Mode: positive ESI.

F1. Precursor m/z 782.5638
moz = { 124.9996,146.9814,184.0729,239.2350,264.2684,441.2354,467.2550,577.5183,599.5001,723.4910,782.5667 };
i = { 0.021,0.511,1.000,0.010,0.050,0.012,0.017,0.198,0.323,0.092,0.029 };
annotation = ["","C2H5NaO4P+","","","C18H34N+","","","","","C39H73NaO8P+ loss of C3H9N","C42H82NNaO8P+ (precursor)"]
Identity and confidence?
The ion is C42H82NNaO8P+. Estimated probability 0.97. Elutes at 80.1 min.

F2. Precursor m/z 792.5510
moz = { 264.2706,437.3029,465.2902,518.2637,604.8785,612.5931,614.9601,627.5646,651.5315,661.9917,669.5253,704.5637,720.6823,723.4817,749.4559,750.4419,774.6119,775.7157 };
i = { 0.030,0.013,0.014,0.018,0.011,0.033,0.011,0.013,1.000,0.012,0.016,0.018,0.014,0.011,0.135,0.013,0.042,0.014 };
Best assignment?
PE 40:6, C45H78NO8P, [M+H]+; phosphatidylethanolamine by its class-specific fragments. Only the total of carbons and double bonds is known. Elutes at 85.3 min.

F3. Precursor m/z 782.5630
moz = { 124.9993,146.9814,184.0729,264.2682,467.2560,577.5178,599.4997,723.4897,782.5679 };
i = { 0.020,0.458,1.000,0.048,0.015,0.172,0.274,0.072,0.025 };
annotation = ["","C2H5NaO4P+","","C18H34N+","","","","C39H73NaO8P+ loss of C3H9N","C42H82NNaO8P+ (precursor)"]
Annotation?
The ion is C42H82NNaO8P+. Estimated probability 0.97. Elutes at 78.9 min.

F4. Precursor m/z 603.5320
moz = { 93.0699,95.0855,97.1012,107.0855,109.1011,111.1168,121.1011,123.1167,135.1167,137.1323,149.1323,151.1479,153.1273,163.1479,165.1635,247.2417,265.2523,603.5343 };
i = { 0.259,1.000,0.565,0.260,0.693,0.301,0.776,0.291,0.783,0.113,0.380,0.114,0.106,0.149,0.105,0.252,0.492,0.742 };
annotation = ["C7H9+","C7H11+","C7H13+","C8H11+","C8H13+","C8H15+","C9H13+","C9H15+","C10H15+","C10H17+","C11H17+","C11H19+","C10H17O+","C12H19+","C12H21+","C18H31+","C18H33O+","C39H71O4+ (precursor)"]
Annotation?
Ion C39H71O4+, likely [M+H-H2O]+ of C39H72O5; structure open. Estimated probability 0.96. Elutes at 66.8 min.

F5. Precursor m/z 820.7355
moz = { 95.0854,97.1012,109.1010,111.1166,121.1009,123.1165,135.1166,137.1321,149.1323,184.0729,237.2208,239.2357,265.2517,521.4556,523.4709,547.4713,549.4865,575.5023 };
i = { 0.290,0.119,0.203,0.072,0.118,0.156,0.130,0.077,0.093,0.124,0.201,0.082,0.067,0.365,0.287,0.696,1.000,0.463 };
annotation = ["C7H11+","C7H13+","C8H13+","C8H15+","C9H13+","C9H15+","C10H15+","C10H17+","C11H17+","","C16H29O+","C16H31O+","C18H33O+","C33H61O4+","C33H63O4+","C35H63O4+","C35H65O4+","C37H67O4+"]
Annotation?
triacylglycerol; TG 48:2; C51H94O6; [M+NH4]+. Only the total of carbons and double bonds is known. Elutes at 69.9 min.

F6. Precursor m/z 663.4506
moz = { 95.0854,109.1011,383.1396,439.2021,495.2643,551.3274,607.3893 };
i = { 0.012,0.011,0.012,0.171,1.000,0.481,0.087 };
annotation = ["","","C22H24O4P+","C26H32O4P+","C30H40O4P+ loss of C12H24","C34H48O4P+ loss of C8H16","C38H56O4P+ loss of C4H8"]
What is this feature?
[M+H]+ of Tris(2,4-di-tert-butylphenyl)phosphate (C42H63O4P); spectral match. CC(C)(C)c1ccc(OP(=O)(Oc2ccc(C(C)(C)C)cc2C(C)(C)C)Oc2ccc(C(C)(C)C)cc2C(C)(C)C)c(C(C)(C)C)c1. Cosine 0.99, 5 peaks. Elutes at 70.7 min.

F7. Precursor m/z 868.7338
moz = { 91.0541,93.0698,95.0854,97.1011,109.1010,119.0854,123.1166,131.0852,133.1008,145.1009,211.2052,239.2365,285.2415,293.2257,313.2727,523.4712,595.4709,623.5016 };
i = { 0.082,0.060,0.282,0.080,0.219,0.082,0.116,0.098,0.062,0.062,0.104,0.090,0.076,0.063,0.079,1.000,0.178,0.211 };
annotation = ["C7H7+","C7H9+","C7H11+","C7H13+","C8H13+","C9H11+","C9H15+","C10H11+","C10H13+","C11H13+","C14H27O+","C16H31O+","C17H33O3+","C22H29+","C19H37O3+","C33H63O4+","C39H63O4+","C41H67O4+"]
What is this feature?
Level 3: TG 52:6 | C55H94O6 | [M+NH4]+. Only the total of carbons and double bonds is known. Elutes at 69.4 min.

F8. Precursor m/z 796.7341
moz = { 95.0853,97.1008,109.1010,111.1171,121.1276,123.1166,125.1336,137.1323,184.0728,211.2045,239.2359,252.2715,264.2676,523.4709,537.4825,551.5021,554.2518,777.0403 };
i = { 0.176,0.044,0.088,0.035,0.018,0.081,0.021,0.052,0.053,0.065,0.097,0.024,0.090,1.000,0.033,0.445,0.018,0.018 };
annotation = ["C7H11+","C7H13+","C8H13+","","","C9H15+","","C10H17+","","C14H27O+","C16H31O+","","C18H34N+","C33H63O4+","","C35H67O4+","",""]
What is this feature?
[M+NH4]+ of TG 46:0, C49H94O6 (rule-based lipid annotation). Only the total of carbons and double bonds is known. Elutes at 70.6 min.

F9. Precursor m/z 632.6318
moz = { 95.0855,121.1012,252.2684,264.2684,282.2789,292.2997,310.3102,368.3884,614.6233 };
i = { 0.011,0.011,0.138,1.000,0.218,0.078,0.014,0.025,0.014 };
annotation = ["","","C17H34N+","C18H34N+","C18H36NO+","C20H38N+","","",""]
Best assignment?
Fragments are those of a ceramide. Mass fits Cer 18:1;O2/24:0, C42H83NO3, as [M+H-H2O]+. Double-bond positions are not determined. Elutes at 65.6 min.

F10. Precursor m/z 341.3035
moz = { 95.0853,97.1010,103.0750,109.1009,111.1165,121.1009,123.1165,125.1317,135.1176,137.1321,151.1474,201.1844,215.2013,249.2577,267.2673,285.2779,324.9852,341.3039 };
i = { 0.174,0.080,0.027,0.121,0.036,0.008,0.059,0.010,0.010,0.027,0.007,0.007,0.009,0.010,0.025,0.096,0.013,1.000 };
annotation = ["C7H11+","C7H13+","C5H11O2+","C8H13+","C8H15+","C9H13+","C9H15+","C9H17+","","C10H17+","C11H19+ loss of C10H22O3","","","C18H33+ loss of C3H8O3","C18H35O+ loss of C3H6O2","C18H37O2+ loss of C3H4O","","C21H41O3+ (precursor)"]
Which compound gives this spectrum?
The ion is C21H41O3+. Estimated probability 1.00. Elutes at 65.4 min.

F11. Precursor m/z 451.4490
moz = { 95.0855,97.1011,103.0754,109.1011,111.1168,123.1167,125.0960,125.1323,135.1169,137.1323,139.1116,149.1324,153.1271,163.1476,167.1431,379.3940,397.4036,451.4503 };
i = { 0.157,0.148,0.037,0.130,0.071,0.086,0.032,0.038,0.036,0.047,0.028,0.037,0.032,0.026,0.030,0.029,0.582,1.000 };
annotation = ["C7H11+","C7H13+","C5H11O2+","C8H13+","C8H15+","C9H15+","C8H13O+","C9H17+","C10H15+","C10H17+","C9H15O+","C11H17+","C10H17O+","C12H19+","C11H19O+","C26H51O+ loss of C4H8O","C26H53O2+ loss of C4H6","C30H59O2+ (precursor)"]
Annotation?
Level 4: C30H59O2+. Elutes at 70.0 min.

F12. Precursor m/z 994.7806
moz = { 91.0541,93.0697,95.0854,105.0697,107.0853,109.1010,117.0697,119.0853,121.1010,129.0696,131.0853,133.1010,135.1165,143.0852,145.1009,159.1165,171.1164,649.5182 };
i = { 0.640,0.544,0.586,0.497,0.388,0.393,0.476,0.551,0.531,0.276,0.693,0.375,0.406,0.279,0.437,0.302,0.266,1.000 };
annotation = ["C7H7+","C7H9+","C7H11+","C8H9+","C8H11+","C8H13+","C9H9+","C9H11+","C9H13+","C10H9+","C10H11+","C10H13+","C10H15+","C11H11+","C11H13+","C12H15+","C13H15+","C43H69O4+"]
What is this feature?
Lipid: TG 62:13 (C65H100O6, [M+NH4]+). Elutes at 69.2 min.

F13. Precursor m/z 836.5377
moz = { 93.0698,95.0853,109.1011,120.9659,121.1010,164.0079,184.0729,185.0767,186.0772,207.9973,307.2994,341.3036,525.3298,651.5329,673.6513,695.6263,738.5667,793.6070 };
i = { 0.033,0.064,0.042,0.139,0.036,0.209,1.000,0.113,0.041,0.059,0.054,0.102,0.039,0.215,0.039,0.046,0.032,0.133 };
annotation = ["","C7H11+","C8H13+","","","","C5H15NO4P+","","","","C21H39O+","C21H41O3+","","","","","",""]
Annotation?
Ion C46H79NO10P+, likely [M+H]+ of C46H78NO10P; structure open. Class: Glycerophospholipids. Estimated probability 0.95. Elutes at 66.4 min.

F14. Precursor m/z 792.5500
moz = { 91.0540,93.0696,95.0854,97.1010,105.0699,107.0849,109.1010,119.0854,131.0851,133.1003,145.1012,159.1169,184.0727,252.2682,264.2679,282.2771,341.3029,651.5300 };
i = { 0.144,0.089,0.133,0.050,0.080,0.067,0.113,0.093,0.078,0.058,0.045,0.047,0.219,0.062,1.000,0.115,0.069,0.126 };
annotation = ["C7H7+","C7H9+","C7H11+","C7H13+","C8H9+","C8H11+","C8H13+","C9H11+","C10H11+","C10H13+","C11H13+","C12H15+","C5H15NO4P+","C17H34N+","C18H34N+","","C21H41O3+",""]
Which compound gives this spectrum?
The ion is C45H79NO8P+. Estimated probability 1.00. Elutes at 71.6 min.

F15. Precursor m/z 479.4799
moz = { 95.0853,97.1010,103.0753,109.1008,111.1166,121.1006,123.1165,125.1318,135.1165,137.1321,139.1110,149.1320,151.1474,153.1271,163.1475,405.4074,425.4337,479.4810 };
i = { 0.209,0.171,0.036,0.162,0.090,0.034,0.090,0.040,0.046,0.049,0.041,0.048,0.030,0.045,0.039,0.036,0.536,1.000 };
annotation = ["C7H11+","C7H13+","C5H11O2+","C8H13+","C8H15+","C9H13+","C9H15+","C9H17+","C10H15+","C10H17+","C9H15O+","C11H17+","C11H19+","C10H17O+","C12H19+","C28H53O+ loss of C4H10O","C28H57O2+ loss of C4H6","C32H63O2+ (precursor)"]
What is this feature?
Ion formula probably C32H63O2+. Estimated probability 0.58. Elutes at 71.0 min.

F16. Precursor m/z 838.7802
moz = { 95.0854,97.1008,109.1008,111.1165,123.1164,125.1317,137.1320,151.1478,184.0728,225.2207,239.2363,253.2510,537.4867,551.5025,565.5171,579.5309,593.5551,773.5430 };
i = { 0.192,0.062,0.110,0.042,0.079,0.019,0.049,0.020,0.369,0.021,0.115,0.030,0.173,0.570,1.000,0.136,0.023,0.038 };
annotation = ["C7H11+","C7H13+","C8H13+","C8H15+","C9H15+","","C10H17+","","","","C16H31O+","","C34H65O4+","C35H67O4+","C36H69O4+","C37H71O4+","",""]
What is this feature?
triacylglycerol; TG 49:0; C52H100O6; [M+NH4]+. Only the total of carbons and double bonds is known. Elutes at 71.8 min.

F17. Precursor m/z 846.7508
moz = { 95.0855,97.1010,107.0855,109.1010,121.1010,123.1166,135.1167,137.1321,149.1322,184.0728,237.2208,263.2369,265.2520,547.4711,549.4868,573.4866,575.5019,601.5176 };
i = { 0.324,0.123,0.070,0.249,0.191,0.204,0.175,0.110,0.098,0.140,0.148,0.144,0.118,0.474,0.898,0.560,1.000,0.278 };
annotation = ["C7H11+","C7H13+","C8H11+","C8H13+","C9H13+","C9H15+","C10H15+","C10H17+","C11H17+","","C16H29O+","C18H31O+","C18H33O+","C35H63O4+","C35H65O4+","C37H65O4+","C37H67O4+","C39H69O4+"]
Which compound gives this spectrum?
Lipid: TG 50:3 (C53H96O6, [M+NH4]+). Only the total of carbons and double bonds is known. Elutes at 70.0 min.

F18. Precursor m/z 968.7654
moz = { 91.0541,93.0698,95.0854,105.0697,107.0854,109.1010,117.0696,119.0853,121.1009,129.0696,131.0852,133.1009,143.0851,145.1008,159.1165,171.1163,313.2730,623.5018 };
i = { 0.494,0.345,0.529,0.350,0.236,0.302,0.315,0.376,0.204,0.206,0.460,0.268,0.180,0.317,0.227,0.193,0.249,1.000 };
annotation = ["C7H7+","C7H9+","C7H11+","C8H9+","C8H11+","C8H13+","C9H9+","C9H11+","C9H13+","C10H9+","C10H11+","C10H13+","C11H11+","C11H13+","C12H15+","C13H15+","C19H37O3+","C41H67O4+"]
Identity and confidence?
[M+NH4]+ of TG 60:12, C63H98O6 (rule-based lipid annotation). Only the total of carbons and double bonds is known. Elutes at 69.0 min.

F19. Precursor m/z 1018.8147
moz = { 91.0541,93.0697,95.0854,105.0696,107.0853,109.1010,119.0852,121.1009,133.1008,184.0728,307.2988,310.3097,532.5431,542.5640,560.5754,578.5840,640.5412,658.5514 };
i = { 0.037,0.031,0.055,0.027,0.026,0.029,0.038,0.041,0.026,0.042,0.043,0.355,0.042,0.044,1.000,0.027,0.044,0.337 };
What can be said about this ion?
Unassigned. Elutes at 67.0 min.

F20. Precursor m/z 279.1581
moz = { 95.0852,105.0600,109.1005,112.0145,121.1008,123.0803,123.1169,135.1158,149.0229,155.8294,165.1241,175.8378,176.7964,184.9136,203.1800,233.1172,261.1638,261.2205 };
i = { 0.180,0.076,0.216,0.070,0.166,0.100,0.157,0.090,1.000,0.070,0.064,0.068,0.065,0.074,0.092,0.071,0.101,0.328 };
annotation = ["C7H11+ loss of C9H12O4","","C8H13+ loss of C8H10O4","","C9H13+ loss of C7H10O4","C8H11O+ loss of C8H12O3","C9H15+ loss of C7H8O4","C10H15+ loss of C6H8O4","C8H5O3+ loss of C8H18O","","","","","","","C14H17O3+ loss of C2H6O","",""]
What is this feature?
Ion C16H23O4+, likely [M+H]+ of C16H22O4; structure open. Estimated probability 0.95. Elutes at 79.8 min.
Structure candidates for C16H22O4 [M+H]+, most likely first: Dibutyl phthalate, CCCCOC(=O)c1ccccc1C(=O)OCCCC (0.30); Diisobutyl phthalate, CC(C)COC(=O)c1ccccc1C(=O)OCC(C)C (0.05); something else (0.65)

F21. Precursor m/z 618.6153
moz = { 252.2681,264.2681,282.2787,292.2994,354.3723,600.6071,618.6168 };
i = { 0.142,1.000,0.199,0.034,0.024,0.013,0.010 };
annotation = ["C17H34N+","C18H34N+","C18H36NO+","","","","C41H80NO2+ (precursor)"]
What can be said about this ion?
[M+H-H2O]+ of Cer 18:1;O2/23:0, C41H81NO3 (rule-based lipid annotation). Double-bond positions are not determined. Elutes at 64.8 min.

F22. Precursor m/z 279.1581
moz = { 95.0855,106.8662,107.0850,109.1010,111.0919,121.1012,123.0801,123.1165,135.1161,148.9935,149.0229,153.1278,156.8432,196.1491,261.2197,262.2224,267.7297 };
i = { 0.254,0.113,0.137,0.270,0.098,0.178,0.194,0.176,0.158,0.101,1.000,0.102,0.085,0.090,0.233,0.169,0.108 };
annotation = ["C7H11+ loss of C9H12O4","","C8H11+ loss of C8H12O4","C8H13+ loss of C8H10O4","","C9H13+ loss of C7H10O4","C8H11O+ loss of C8H12O3","C9H15+ loss of C7H8O4","C10H15+ loss of C6H8O4","","C8H5O3+ loss of C8H18O","C10H17O+ loss of C6H6O3","","","","",""]
What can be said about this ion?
Ion C16H23O4+, likely [M+H]+ of C16H22O4; structure open. Estimated probability 0.95. Elutes at 74.6 min.
Structure candidates for C16H22O4 [M+H]+, most likely first: Dibutyl phthalate, CCCCOC(=O)c1ccccc1C(=O)OCCCC (0.30); Diisobutyl phthalate, CC(C)COC(=O)c1ccccc1C(=O)OCC(C)C (0.05); something else (0.65)

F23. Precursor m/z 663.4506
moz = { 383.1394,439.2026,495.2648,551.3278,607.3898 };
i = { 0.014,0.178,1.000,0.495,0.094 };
annotation = ["C22H24O4P+","C26H32O4P+","C30H40O4P+ loss of C12H24","C34H48O4P+ loss of C8H16","C38H56O4P+ loss of C4H8"]
Identity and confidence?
Neutral formula C42H63O4P ([M+H]+); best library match Tris(2,4-di-tert-butylphenyl)phosphate, SMILES CC(C)(C)c1ccc(OP(=O)(Oc2ccc(C(C)(C)C)cc2C(C)(C)C)Oc2ccc(C(C)(C)C)cc2C(C)(C)C)c(C(C)(C)C)c1. Stereochemistry is not determined. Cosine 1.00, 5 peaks. Elutes at 68.6 min.

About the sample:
Organism or sample type: Mus musculus
Instrument: LTQ Orbitrap Velos
Preparation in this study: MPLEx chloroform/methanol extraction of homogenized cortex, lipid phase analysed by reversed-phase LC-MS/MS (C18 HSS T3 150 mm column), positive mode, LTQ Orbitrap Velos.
Material: brain cortex
Treatment: wild-type West Nile virus
Extract: MPLEx chloroform/methanol, lipid phase
Method: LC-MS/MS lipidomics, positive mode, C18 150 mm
Strain: C57BL/6J
Time: 2 days
Study: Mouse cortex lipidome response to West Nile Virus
